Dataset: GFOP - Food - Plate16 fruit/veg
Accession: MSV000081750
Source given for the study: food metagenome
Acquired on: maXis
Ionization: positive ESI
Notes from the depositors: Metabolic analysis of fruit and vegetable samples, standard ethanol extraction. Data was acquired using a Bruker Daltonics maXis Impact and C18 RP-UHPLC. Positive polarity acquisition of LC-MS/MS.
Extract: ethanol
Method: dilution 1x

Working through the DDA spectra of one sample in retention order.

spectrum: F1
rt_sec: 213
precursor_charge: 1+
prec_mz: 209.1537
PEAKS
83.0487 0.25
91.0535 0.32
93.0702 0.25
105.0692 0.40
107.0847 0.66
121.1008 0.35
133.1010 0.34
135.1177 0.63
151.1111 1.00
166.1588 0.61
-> Composition C13H21O2+; not identified further. Confidence 1.00.
Peak assignments: 151.1111 C10H15O+ loss of C3H6O; 135.1177 C10H15+ loss of C3H6O2; 133.1010 C10H13+ loss of C3H8O2; 121.1008 C9H13+ loss of C4H8O2; 107.0847 C8H11+ loss of C5H10O2; 105.0692 C8H9+ loss of C5H12O2; 93.0702 C7H9+ loss of C6H12O2; 91.0535 C7H7+ loss of C6H14O2; 83.0487 C5H7O+ loss of C8H14O

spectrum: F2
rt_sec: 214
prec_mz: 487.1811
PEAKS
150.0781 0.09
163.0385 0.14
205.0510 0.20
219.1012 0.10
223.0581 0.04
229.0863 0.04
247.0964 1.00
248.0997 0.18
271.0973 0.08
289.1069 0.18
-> No annotation.

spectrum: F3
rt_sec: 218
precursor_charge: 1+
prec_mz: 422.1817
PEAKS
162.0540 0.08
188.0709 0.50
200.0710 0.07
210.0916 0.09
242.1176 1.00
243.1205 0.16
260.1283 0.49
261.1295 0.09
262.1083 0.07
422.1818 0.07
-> Ion C21H28NO8+, likely [M+H]+ of C21H27NO8; structure open. Likely class: Quinolines and derivatives. Confidence 0.91.
Peak assignments: 422.1818 precursor; 260.1283 C15H18NO3+ loss of C6H10O5; 242.1176 C15H16NO2+ loss of C6H12O6; 210.0916 C14H12NO+; 200.0710 C12H10NO2+; 188.0709 C11H10NO2+; 162.0540 C9H8NO2+
Candidates for C21H27NO8 [M+H]+, with the chance of each: 12% COc1c2c(nc3ccccc13)OC(C)(C)C(OC1OC(CO)C(O)C(O)C1O)C2 (in silico); 88% something else

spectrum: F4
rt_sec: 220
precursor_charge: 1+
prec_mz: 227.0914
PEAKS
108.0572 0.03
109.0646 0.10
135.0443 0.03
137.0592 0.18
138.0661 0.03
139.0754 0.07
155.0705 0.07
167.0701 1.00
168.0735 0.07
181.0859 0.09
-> Ion C11H15O5+, likely [M+H]+ of C11H14O5; structure open. Confidence 0.89.
Peak assignments: 181.0859 C10H13O3+ loss of CH2O2; 167.0701 C9H11O3+ loss of C2H4O2; 155.0705 C8H11O3+ loss of C3H4O2; 139.0754 C8H11O2+ loss of C3H4O3; 137.0592 C8H9O2+ loss of C3H6O3; 109.0646 C7H9O+ loss of C4H6O4

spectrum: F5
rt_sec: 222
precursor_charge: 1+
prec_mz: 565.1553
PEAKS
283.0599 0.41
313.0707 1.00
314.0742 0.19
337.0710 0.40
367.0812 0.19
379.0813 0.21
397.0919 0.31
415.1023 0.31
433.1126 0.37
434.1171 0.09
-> Ion C26H29O14+, likely [M+H]+ of C26H28O14; structure open. Confidence 0.95.
Peak assignments: 433.1126 C21H21O10+ loss of C5H8O4; 415.1023 C21H19O9+ loss of C5H10O5; 397.0919 C21H17O8+ loss of C5H12O6; 367.0812 C20H15O7+ loss of C6H14O7; 337.0710 C19H13O6+; 313.0707 C17H13O6+; 283.0599 C16H11O5+
Candidates for C26H28O14 [M+H]+, with the chance of each: 34% O=c1cc(-c2ccc(O)cc2)oc2c(C3OC(CO)C(O)C(O)C3OC3OCC(O)C(O)C3O)c(O)cc(O)c12; 13% Isovitexin 2''-O-arabinoside, O=c1cc(-c2ccc(O)cc2)oc2cc(O)c(C3OC(CO)C(O)C(O)C3OC3OCC(O)C(O)C3O)c(O)c12; 53% something else

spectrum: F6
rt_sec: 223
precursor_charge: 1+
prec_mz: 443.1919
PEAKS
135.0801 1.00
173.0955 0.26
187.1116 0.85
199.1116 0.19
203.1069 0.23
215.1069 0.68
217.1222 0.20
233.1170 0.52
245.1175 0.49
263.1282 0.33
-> Ion C21H31O10+, likely [M+H]+ of C21H30O10; structure open. Confidence 0.99.
Peak assignments: 263.1282 C15H19O4+ loss of C6H12O6; 245.1175 C15H17O3+ loss of C6H14O7; 233.1170 C14H17O3+; 217.1222 C14H17O2+; 215.1069 C14H15O2+; 203.1069 C13H15O2+; 199.1116 C14H15O+; 187.1116 C13H15O+; 173.0955 C12H13O+; 135.0801 C9H11O+
Candidates for C21H30O10 [M+H]+, with the chance of each: 8% CC(C=CC1(O)C(C)=CC(=O)CC1(C)COC1OC(CO)C(O)C(O)C1O)=CC(=O)O; 5% CC(C=CC1(O)C(COC2OC(CO)C(O)C(O)C2O)=CC(=O)CC1(C)C)=CC(=O)O; 87% something else

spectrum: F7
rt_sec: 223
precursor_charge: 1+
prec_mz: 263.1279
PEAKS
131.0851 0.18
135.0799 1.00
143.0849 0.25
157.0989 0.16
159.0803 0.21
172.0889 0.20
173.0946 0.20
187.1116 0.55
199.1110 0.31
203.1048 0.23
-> Composition C15H19O4+; not identified further. Confidence 1.00.
Peak assignments: 199.1110 C14H15O+ loss of CH2O2 + H2O; 187.1116 C13H15O+ loss of C2H4O3; 172.0889 C12H12O+•; 159.0803 C11H11O+ loss of C4H8O3; 143.0849 C11H11+ loss of C4H8O4; 135.0799 C9H11O+ loss of C6H8O3; 131.0851 C10H11+ loss of C5H8O4

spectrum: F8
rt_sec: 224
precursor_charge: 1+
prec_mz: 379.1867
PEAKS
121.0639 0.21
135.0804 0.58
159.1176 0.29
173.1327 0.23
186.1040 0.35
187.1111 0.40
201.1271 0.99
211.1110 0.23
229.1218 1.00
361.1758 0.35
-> Ion C19H27N2O6+, likely [M+H]+ of C19H26N2O6; structure open. Confidence 0.91.
Peak assignments: 361.1758 C19H25N2O5+ loss of H2O; 229.1218 C15H17O2+ loss of C4H10N2O4; 211.1110 C15H15O+ loss of C4H12N2O5; 201.1271 C14H17O+ loss of C5H10N2O5; 187.1111 C13H15O+ loss of C6H12N2O5; 186.1040 C13H14O+•; 173.1327 C13H17+; 159.1176 C12H15+; 135.0804 C9H11O+; 121.0639 C8H9O+
Candidates for C19H26N2O6 [M+H]+, with the chance of each: 41% CC(C=CC1(O)C(C)=CC(=O)CC1(C)C)=CC(=O)NC(CC(N)=O)C(=O)O; 59% something else

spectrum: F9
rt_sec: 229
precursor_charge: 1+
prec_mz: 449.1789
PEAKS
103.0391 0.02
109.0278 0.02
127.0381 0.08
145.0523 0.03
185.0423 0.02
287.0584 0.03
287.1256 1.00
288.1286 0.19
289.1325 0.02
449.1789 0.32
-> Ion C21H30NaO9+, likely [M+Na]+ of C21H30O9; structure open. Confidence 0.97.
Peak assignments: 449.1789 precursor; 287.1256 C15H20NaO4+ loss of C6H10O5; 127.0381 C6H7O3+

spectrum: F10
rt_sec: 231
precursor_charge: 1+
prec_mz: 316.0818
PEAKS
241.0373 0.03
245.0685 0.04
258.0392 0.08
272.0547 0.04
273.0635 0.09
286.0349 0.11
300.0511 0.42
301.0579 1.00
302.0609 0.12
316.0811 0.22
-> Ion C16H14NO6+, likely [M+H]+ of C16H13NO6; structure open. Confidence 0.82.
Peak assignments: 316.0811 precursor; 301.0579 C15H11NO6+•; 300.0511 C15H10NO6+ loss of CH4; 286.0349 C14H8NO6+ loss of C2H6; 272.0547 C14H10NO5+ loss of C2H4O; 258.0392 C13H8NO5+ loss of C3H6O

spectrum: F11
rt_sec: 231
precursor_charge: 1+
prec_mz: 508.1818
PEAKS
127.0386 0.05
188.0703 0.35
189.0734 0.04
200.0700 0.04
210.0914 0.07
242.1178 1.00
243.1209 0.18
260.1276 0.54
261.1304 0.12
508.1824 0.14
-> Composition C24H30NO11+; not identified further. Confidence 0.92.
Peak assignments: 508.1824 precursor; 260.1276 C15H18NO3+; 242.1178 C15H16NO2+; 210.0914 C14H12NO+; 188.0703 C11H10NO2+; 127.0386 C6H7O3+

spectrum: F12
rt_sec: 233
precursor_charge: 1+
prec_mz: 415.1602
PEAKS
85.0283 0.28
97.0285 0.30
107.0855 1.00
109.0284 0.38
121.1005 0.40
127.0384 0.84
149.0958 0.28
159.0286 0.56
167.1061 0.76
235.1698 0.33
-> Ion C19H27O10+, likely [M+H]+ of C19H26O10; structure open. Confidence 0.83.
Peak assignments: 235.1698 C15H23O2+ loss of C4H4O8; 167.1061 C10H15O2+; 159.0286 C6H7O5+; 149.0958 C10H13O+; 127.0384 C6H7O3+; 121.1005 C9H13+; 109.0284 C6H5O2+; 107.0855 C8H11+; 97.0285 C5H5O2+; 85.0283 C4H5O2+
